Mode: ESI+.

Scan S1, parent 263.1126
129.0183(7%) C5H5O4+
133.0496(13%) C5H9O4+
143.0340(26%) C6H7O4+
149.0598(5%) C9H9O2+
157.0497(100%) C7H9O4+
157.1014(4%)
161.0959(5%)
165.0912(4%)
175.0754(5%)
175.1118(6%)
189.0758(7%) C8H13O5+
189.0908(5%)
199.1118(4%)
203.0703(6%)
203.0913(4%)
203.1068(11%)
215.9754(4%)
217.0860(6%)
217.1226(10%)
245.1173(8%)
245.1538(5%)
263.1105(21%) precursor
Assignment: Ion C11H19O7+, likely [M+H]+ of C11H18O7; structure open. Class: Carboxylic acids and derivatives. Estimated probability 1.00. Elutes at 13.9 min.

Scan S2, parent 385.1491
161.0964(41%) C11H13O+
189.0911(50%) C12H13O2+
191.1068(41%) C12H15O2+
201.0910(44%) C13H13O2+
205.0865(43%) C12H13O3+
219.1016(48%) C13H15O3+
229.0862(40%)
247.0968(78%) C14H15O4+
261.1120(62%) C15H17O4+
265.1071(47%) C14H17O5+
275.0914(56%) C15H15O5+
289.1073(73%) C16H17O5+
289.1436(51%) C17H21O4+
293.1023(56%) C15H17O6+
307.1172(100%) C16H19O6+
321.1317(46%)
325.1265(45%)
335.1125(68%) C17H19O7+
339.1405(44%)
349.1278(42%) C18H21O7+
353.1220(44%)
367.1353(49%)
Assignment: Ion C18H25O9+, likely [M+H]+ of C18H24O9; structure open. Estimated probability 0.96. Elutes at 14.0 min.

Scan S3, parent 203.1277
55.0545(4%) C4H7+
67.0544(4%) C5H7+
69.0700(16%) C5H9+
79.0542(4%) C6H7+
81.0699(18%) C6H9+
83.0491(4%) C5H7O+
93.0699(13%) C7H9+
95.0855(8%) C7H11+
97.0648(10%) C6H9O+
97.1012(17%) C7H13+
107.0855(4%) C8H11+
111.1168(12%) C8H15+
121.1012(55%) C9H13+
131.0856(5%) C10H11+
139.1118(100%) C9H15O+
149.0961(9%) C10H13O+
157.1222(4%)
161.0962(4%)
167.1068(5%)
175.1118(3%)
185.1173(4%)
203.1277(80%) precursor
Assignment: Level 2: Sebacic acid | C10H18O4 | [M+H]+ | O=C(O)CCCCCCCCC(=O)O In shorthand, FA 10:1;O2. Compound class: Lipids and lipid-like molecules > Fatty Acyls. Elutes at 14.2 min.

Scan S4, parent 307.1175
145.1013(16%) C11H13+
159.0807(20%) C11H11O+
173.0961(20%) C12H13O+
187.1120(23%) C13H15O+
201.0909(24%) C13H13O2+
201.1276(19%) C14H17O+
205.1225(17%) C13H17O2+
215.1067(20%) C14H15O2+
217.0498(100%) C12H9O4+
229.0863(22%) C14H13O3+
229.1227(32%) C15H17O2+
233.1178(18%) C14H17O3+
243.1382(24%)
247.0968(28%) C14H15O4+
247.1330(38%)
261.1126(22%) C15H17O4+
261.1489(34%)
275.1272(23%)
289.1070(71%) C16H17O5+
289.1435(43%)
289.1800(18%)
307.1161(69%) precursor
Assignment: Ion formula C16H19O6+; adduct and structure open. Estimated probability 0.99. Elutes at 14.9 min.

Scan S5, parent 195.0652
89.0598(3%)
93.0700(8%) C7H9+
95.0856(4%) C7H11+
105.0337(4%)
107.0856(11%) C8H11+
109.1013(3%)
121.0649(4%)
121.1013(9%)
123.0805(32%) C8H11O+
133.1013(4%)
135.0805(13%)
135.1169(25%)
137.0962(8%)
149.0962(4%)
149.1327(10%)
153.0911(5%)
159.1170(6%)
163.0391(100%) C9H7O3+
163.0754(6%)
177.0912(4%)
177.1276(25%)
177.1639(3%)
Assignment: Ion C10H11O4+, likely [M+H]+ of C10H10O4; structure open. Estimated probability 1.00. Elutes at 15.3 min.
Structure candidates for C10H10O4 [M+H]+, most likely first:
  Dimethyl phthalate, COC(=O)c1ccccc1C(=O)OC 23%
  none of these 77%

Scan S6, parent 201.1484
71.0492(8%) C4H7O+
81.0700(44%) C6H9+
83.0856(21%) C6H11+
95.0856(50%) C7H11+
97.1014(15%) C7H13+
105.0700(11%) C8H9+
107.0856(22%) C8H11+
109.0650(11%) C7H9O+
119.0855(7%) C9H11+
121.1016(9%) C9H13+
123.0805(9%) C8H11O+
137.0598(7%)
137.0961(7%) C9H13O+
137.1326(82%) C10H17+
141.0912(18%)
147.1169(43%) C11H15+
151.0754(16%)
155.1431(20%) C10H19O+
165.1278(10%) C11H17O+
169.0864(7%)
183.1378(7%) C11H19O2+
201.1486(100%) precursor
Assignment: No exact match. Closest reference: FA 12:1;O ([M+H]+ 215.1642), shifted by -14.0157 (-CH2). That gives C11H20O3 ([M+H]+). Treat the relationship as a lead only. Elutes at 15.7 min.

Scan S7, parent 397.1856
181.1223(100%) C11H17O2+
203.1067(38%) C13H15O2+
215.1068(28%) C14H15O2+
241.1225(42%)
245.1177(31%) C15H17O3+
259.1334(38%) C16H19O3+
273.1124(28%)
273.1486(40%) C17H21O3+
287.1277(44%) C17H19O4+
291.1227(39%) C16H19O5+
291.1587(34%) C17H23O4+
301.1437(54%) C18H21O4+
305.1373(47%)
319.1169(36%) C17H19O6+
319.1534(51%) C18H23O5+
333.1325(28%) C18H21O6+
333.1679(35%)
337.1274(32%)
347.1487(63%) C19H23O6+
365.1216(36%)
365.1590(42%) C19H25O7+
379.1740(50%)
Assignment: Ion C20H29O8+, likely [M+H]+ of C20H28O8; structure open. Estimated probability 0.93. Elutes at 15.9 min.

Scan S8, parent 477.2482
59.0494(22%) C3H7O+
105.0336(28%) C7H5O+
117.0912(10%) C6H13O2+
163.0755(100%) C10H11O2+
239.1292(10%)
279.1385(4%)
307.1327(4%)
339.1592(5%)
353.1754(6%)
367.1539(5%)
371.1853(4%) C22H27O5+
385.1638(5%)
399.1432(4%)
399.1801(6%) C23H27O6+
413.1598(5%)
413.1957(6%) C24H29O6+
427.1396(4%)
427.1749(5%)
445.1875(4%)
459.1651(6%)
459.2009(8%)
459.2382(7%) C26H35O7+
Assignment: Ion formula C26H37O8+; adduct and structure open. Estimated probability 0.91. Elutes at 16.1 min.

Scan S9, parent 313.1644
133.1013(54%) C10H13+
175.0756(56%)
175.1120(53%) C12H15O+
177.0914(44%) C11H13O2+
179.1069(48%) C11H15O2+
189.0914(56%)
193.0862(69%) C11H13O3+
203.1067(74%) C13H15O2+
207.1016(44%) C12H15O3+
217.1222(66%) C14H17O2+
221.0811(65%)
221.1175(64%) C13H17O3+
235.0966(66%) C13H15O4+
235.1331(100%) C14H19O3+
253.1070(50%) C13H17O5+
253.1226(60%)
253.1443(47%) C14H21O4+
263.1282(72%) C15H19O4+
277.1798(62%)
281.1030(49%)
281.1383(54%) C15H21O5+
295.1538(44%) C16H23O5+
Assignment: Ion C16H25O6+, likely [M+H]+ of C16H24O6; structure open. Estimated probability 0.83. Elutes at 16.1 min.

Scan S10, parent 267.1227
109.0649(14%) C7H9O+
119.0857(10%) C9H11+
123.0805(9%) C8H11O+
133.1013(15%) C10H13+
147.1171(9%) C11H15+
161.1325(10%) C12H17+
165.0912(100%) C10H13O2+
169.0860(42%) C9H13O3+
175.1119(9%) C12H15O+
189.0912(10%) C12H13O2+
189.1275(19%) C13H17O+
193.0859(8%) C11H13O3+
193.1223(12%) C12H17O2+
207.1019(17%) C12H15O3+
207.1381(34%)
217.1224(14%)
221.1537(13%)
231.1383(9%)
235.0968(12%) C13H15O4+
235.1330(30%)
249.1488(19%)
267.1223(20%) precursor
Assignment: Ion formula C14H19O5+; adduct and structure open. Estimated probability 0.99. Elutes at 16.4 min.

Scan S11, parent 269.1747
107.0856(17%) C8H11+
121.0650(42%) C8H9O+
121.1014(21%) C9H13+
123.0804(17%) C8H11O+
135.0806(17%) C9H11O+
135.1167(17%) C10H15+
149.0961(20%) C10H13O+
163.0756(17%)
163.1119(21%) C11H15O+
177.0912(30%)
181.1222(17%) C11H17O2+
191.1068(33%) C12H15O2+
191.1433(26%) C13H19O+
195.1018(70%) C11H15O3+
209.1174(33%) C12H17O3+
209.1538(100%) C13H21O2+
219.1016(22%)
219.1388(17%)
233.1537(20%) C15H21O2+
237.1125(30%)
251.1645(66%) C15H23O3+
269.1748(26%) precursor
Assignment: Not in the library, but it fragments like 4-hydroxy-2,6,9,9-tetramethylcycloundeca-2,6,10-trien-1-one (CC1=CCC(C)(C)C=CC(=O)C(C)=CC(O)C1) offset by +34.0055 = +H2O2. Formula C15H24O4, [M+H]+. The formula is firmer than the structure. Elutes at 16.9 min.

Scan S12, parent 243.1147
95.0857(13%) C7H11+
107.0856(16%) C8H11+
109.1013(86%) C8H13+
119.0856(16%) C9H11+
133.1015(21%) C10H13+
143.0260(79%) C7H8ClO+
147.0806(15%) C10H11O+
147.1169(59%) C11H15+
151.0754(15%) C9H11O2+
151.1118(17%) C10H15O+
165.1275(48%) C11H17O+
169.0415(33%) C9H10ClO+
171.1169(36%) C13H15+
175.1118(27%) C12H15O+
183.1376(15%) C11H19O2+
189.1275(41%) C13H17O+
193.1225(100%) C12H17O2+
207.0935(29%) C13H16Cl+
211.1330(42%)
225.1035(35%) C13H18ClO+
225.1488(30%)
229.1436(25%)
Assignment: Ion formula C13H20ClO2+; adduct and structure open. Estimated probability 0.91. Elutes at 16.9 min.

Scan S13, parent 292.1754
55.0545(5%) C4H7+
69.0699(6%) C5H9+
83.0856(34%) C6H11+
111.0441(15%) C6H7O2+
111.0805(35%) C7H11O+
115.0390(28%) C5H7O3+
115.0754(25%) C6H11O2+
129.0547(14%) C6H9O3+
129.0911(9%) C7H13O2+
139.0755(20%) C8H11O2+
143.0703(18%) C7H11O3+
143.1068(63%) C8H15O2+
147.0652(5%) C6H11O4+
151.0754(4%) C9H11O2+
157.0860(17%) C8H13O3+
161.0809(35%) C7H13O4+
189.1122(100%) C9H17O4+
232.1696(5%)
243.1230(9%) C12H19O5+
260.1647(8%)
261.1333(24%) C12H21O6+
275.1490(10%) C13H23O6+
Assignment: Ion C13H26NO6+, likely [M+NH4]+ of C13H22O6; structure open. Estimated probability 0.89. Elutes at 17.4 min.

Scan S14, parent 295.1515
107.0855(9%) C8H11+
119.0855(7%) C9H11+
121.1014(8%) C9H13+
123.0805(6%) C8H11O+
133.1012(7%) C10H13+
147.0804(7%) C10H11O+
147.1169(7%) C11H15+
161.0961(9%) C11H13O+
175.1117(12%) C12H15O+
179.1066(7%) C11H15O2+
203.1065(15%) C13H15O2+
217.1226(15%) C14H17O2+
221.1169(7%) C13H17O3+
235.1330(17%) C14H19O3+
245.1172(9%)
245.1536(7%)
249.1484(7%)
263.1284(13%)
263.1645(14%)
277.1440(9%)
277.1800(12%)
295.1517(100%) precursor
Assignment: Ion formula C14H24NaO5+; adduct and structure open. This ion alone may not settle the call. Estimated probability 0.98. Elutes at 17.6 min.

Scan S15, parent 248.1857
69.0700(3%)
97.0649(4%)
121.1013(3%)
135.1169(30%) C10H15+
153.1275(34%) C10H17O+
163.1118(8%) C11H15O+
181.1223(4%)
185.1537(9%) C11H21O2+
217.1437(6%) C11H21O4+
231.1593(100%) C12H23O4+
Assignment: Ion C12H26NO4+, likely [M+NH4]+ of C12H22O4; structure open. Estimated probability 0.99. Elutes at 17.7 min.
Structure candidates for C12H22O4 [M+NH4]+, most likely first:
  Dodecanedioic acid, O=C(O)CCCCCCCCCCC(=O)O 30%
  11-methoxy-11-oxoundecanoic acid, COC(=O)CCCCCCCCCC(=O)O 28%
  none of these 42%

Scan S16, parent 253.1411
95.0856(12%) C7H11+
107.0855(12%) C8H11+
109.1012(14%) C8H13+
133.1013(18%) C10H13+
137.0963(13%) C9H13O+
147.1169(23%) C11H15+
165.0911(11%) C10H13O2+
165.1274(15%) C11H17O+
175.1119(19%) C12H15O+
175.1482(24%)
177.1276(12%) C12H17O+
179.1067(14%) C11H15O2+
189.1637(11%)
193.0860(23%)
193.1224(53%) C12H17O2+
193.1587(16%)
217.1589(24%)
221.1174(22%)
221.1538(11%)
235.1330(19%)
235.1695(42%)
253.1418(100%) precursor
Assignment: Ion formula C12H22NaO4+; adduct and structure open. This ion alone may not settle the call. Estimated probability 0.98. Elutes at 17.7 min.

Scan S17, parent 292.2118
81.0700(6%) C6H9+
83.0855(8%) C6H11+
111.0805(7%) C7H11O+
113.0597(5%) C6H9O2+
129.0547(7%) C6H9O3+
133.1012(7%) C10H13+
143.1068(24%) C8H15O2+
147.1169(57%) C11H15+
157.1014(7%) C12H13+
165.1275(36%) C11H17O+
173.0810(11%)
175.1119(36%) C12H15O+
193.1224(100%) C12H17O2+
197.1537(13%) C12H21O2+
200.9503(10%)
207.1380(5%) C13H19O2+
211.1330(20%) C12H19O3+
225.1487(59%) C13H21O3+
229.1435(13%) C12H21O4+
243.1596(29%) C13H23O4+
257.1749(22%) C14H25O4+
275.1852(11%) C14H27O5+
Assignment: Ion C14H30NO5+, likely [M+NH4]+ of C14H26O5; structure open. Estimated probability 1.00. Elutes at 17.8 min.

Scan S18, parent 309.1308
95.0855(22%) C7H11+
123.0804(37%) C8H11O+
133.1010(21%) C10H13+
159.1165(22%) C12H15+
171.1168(26%) C13H15+
175.0752(20%) C11H11O2+
175.1116(20%) C12H15O+
185.1325(19%)
189.1273(29%) C13H17O+
203.1068(76%) C13H15O2+
207.1014(23%) C12H15O3+
217.1226(37%) C14H17O2+
231.1379(42%)
235.1331(27%) C14H19O3+
245.1170(20%)
249.1122(21%) C14H17O4+
249.1486(41%)
263.1651(31%)
277.1436(70%)
291.1591(38%)
291.1958(25%)
309.1304(100%) precursor
Assignment: Ion formula C14H22NaO6+; adduct and structure open. This ion alone may not settle the call. Estimated probability 0.95. Elutes at 17.8 min.

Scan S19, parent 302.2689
56.0498(1%) C3H6N+
57.0702(1%) C4H9+
71.0856(1%) C5H11+
74.0601(5%) C3H8NO+
85.1011(1%) C6H13+
88.0757(11%) C4H10NO+
95.0855(1%)
102.0551(2%) C4H8NO2+
120.0656(4%) C4H10NO3+
170.1543(1%)
207.1383(1%)
235.1326(1%)
249.1852(2%)
253.1435(1%)
256.2635(24%) C16H34NO+
267.1953(2%)
271.1549(1%)
284.1731(1%)
284.2584(4%) C17H34NO2+
285.1335(2%)
302.2690(100%) precursor
Assignment: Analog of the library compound (CCCCCCCCCCCCCNC(CO)C(=O)O); mass difference +14.0157, +CH2. Ion C17H36NO3+, neutral C17H35NO3. The formula is firmer than the structure. Elutes at 17.9 min.

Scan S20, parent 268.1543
117.0698(5%) C9H9+
145.0649(100%) C10H9O+
159.0805(7%) C11H11O+
169.0648(7%) C12H9O+
177.0909(4%)
183.0808(14%) C13H11O+
187.0755(95%) C12H11O2+
190.1306(5%)
191.1067(12%) C12H15O2+
201.0910(89%) C13H13O2+
204.1458(4%)
205.0862(33%) C12H13O3+
208.1415(13%)
212.0966(23%)
218.1253(6%)
219.1016(90%) C13H15O3+
222.1853(10%)
233.1538(4%)
236.1364(16%)
250.1512(4%)
251.1289(17%) C14H19O4+
251.1641(5%)
Assignment: Ion C14H22NO4+, likely [M+NH4]+ of C14H18O4; structure open. Estimated probability 0.99. Elutes at 17.9 min.

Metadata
Source given for the study: environmental samples
Study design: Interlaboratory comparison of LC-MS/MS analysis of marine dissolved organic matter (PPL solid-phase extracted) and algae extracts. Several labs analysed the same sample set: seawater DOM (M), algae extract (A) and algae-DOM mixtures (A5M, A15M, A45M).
Method: laboratory 24
Material: algae extract 5% in marine DOM
Extract: PPL solid-phase extraction
Data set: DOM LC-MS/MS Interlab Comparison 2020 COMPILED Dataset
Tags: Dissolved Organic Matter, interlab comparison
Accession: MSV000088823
